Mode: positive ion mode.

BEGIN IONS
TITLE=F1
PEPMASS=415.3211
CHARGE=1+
81.0701 17 C6H9+
109.1013 11 C8H13+
119.0855 12 C9H11+
135.1167 12
181.0858 16 C10H13O3+
195.1015 19 C11H15O3+
216.1143 15 C14H16O2+•
247.1328 18 C15H19O3+
397.3096 13 C27H41O2+ (H2O lost)
415.3210 100 precursor
END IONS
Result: Composition C27H43O3+; not identified further. (p = 0.99). tR 407 s.
Ranked candidates: CC(C)C(=O)CCC(C)C1CCC2C3C(C=O)=C4CC(O)CCC4(C)C3CCC12C as [M+H]+, p=0.44 | CC(C)C(=O)CCC(C)C1CCC2C3C(=O)C=C4CC(O)CCC4(C)C3CCC12C as [M+H]+, p=0.22 | Calcitetrol, C=C1C(=CC=C2CCCC3(C)C2CCC3C(C)CCC(O)C(C)(C)O)CC(O)CC1O as [M+H-H2O]+, p=0.05 | CC(CCC(O)C(C)(C)O)C1CCC2C3C(=O)C=C4C=CCCC4(C)C3CCC12C as [M+H]+, p=0.03 | none of these, p=0.26

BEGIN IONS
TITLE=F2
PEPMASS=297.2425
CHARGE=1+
67.0546 69 C5H7+
69.0702 49 C5H9+
81.0701 97 C6H9+
95.0855 100 C7H11+
97.1012 62 C7H13+
107.0855 48 C8H11+
109.1012 73 C8H13+
125.0961 54 C8H13O+
183.1379 73 C11H19O2+
279.2320 85 C18H31O2+ (H2O lost)
END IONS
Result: Composition C18H33O3+; not identified further. (p = 1.00). tR 413 s.

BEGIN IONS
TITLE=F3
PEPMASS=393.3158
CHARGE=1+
57.0704 16 C4H9+
69.0702 76 C5H9+
81.0700 16 C6H9+
83.0857 29 C6H11+
157.1012 21 C12H13+
175.1117 15 C12H15O+
249.1638 21 C19H21+
267.1744 20 C19H23O+
375.3047 36 C28H39+ (H2O lost)
393.3148 100 precursor
END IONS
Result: Composition C28H41O+; not identified further. (p = 0.97). tR 414 s.

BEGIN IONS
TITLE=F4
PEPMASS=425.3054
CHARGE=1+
69.0702 100 C5H9+
81.0701 76 C6H9+
83.0857 62 C6H11+
95.0855 93 C7H11+
107.0855 63 C8H11+
109.1012 79 C8H13+
121.1011 50
133.1011 75
147.1168 45 C11H15+
191.1066 45
END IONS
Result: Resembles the [M+H-H2O]+ spectrum of enoxolone (CC1(C(=O)O)CCC2(C)CCC3(C)C(=CC(=O)C4C5(C)CCC(O)C(C)(C)C5CCC43C)C2C1, m/z 453.3363); the precursor differs by -C2H4. 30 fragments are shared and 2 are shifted. Ion formula C28H41O3+. The scaffold is a hypothesis. tR 409 s.

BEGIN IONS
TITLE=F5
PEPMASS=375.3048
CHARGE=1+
69.0702 44 C5H9+
83.0857 11 C6H11+
157.1013 9 C12H13+
209.1325 9 C16H17+
223.1482 9 C17H19+
235.1482 9 C18H19+
249.1638 31 C19H21+
250.1716 17 C19H22+•
251.1794 19 C19H23+
375.3047 100 precursor
END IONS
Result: Composition C28H39+; not identified further. (p = 1.00). tR 413 s.

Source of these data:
Source given for the study: environmental samples
Mass spectrometer: Q Exactive
Study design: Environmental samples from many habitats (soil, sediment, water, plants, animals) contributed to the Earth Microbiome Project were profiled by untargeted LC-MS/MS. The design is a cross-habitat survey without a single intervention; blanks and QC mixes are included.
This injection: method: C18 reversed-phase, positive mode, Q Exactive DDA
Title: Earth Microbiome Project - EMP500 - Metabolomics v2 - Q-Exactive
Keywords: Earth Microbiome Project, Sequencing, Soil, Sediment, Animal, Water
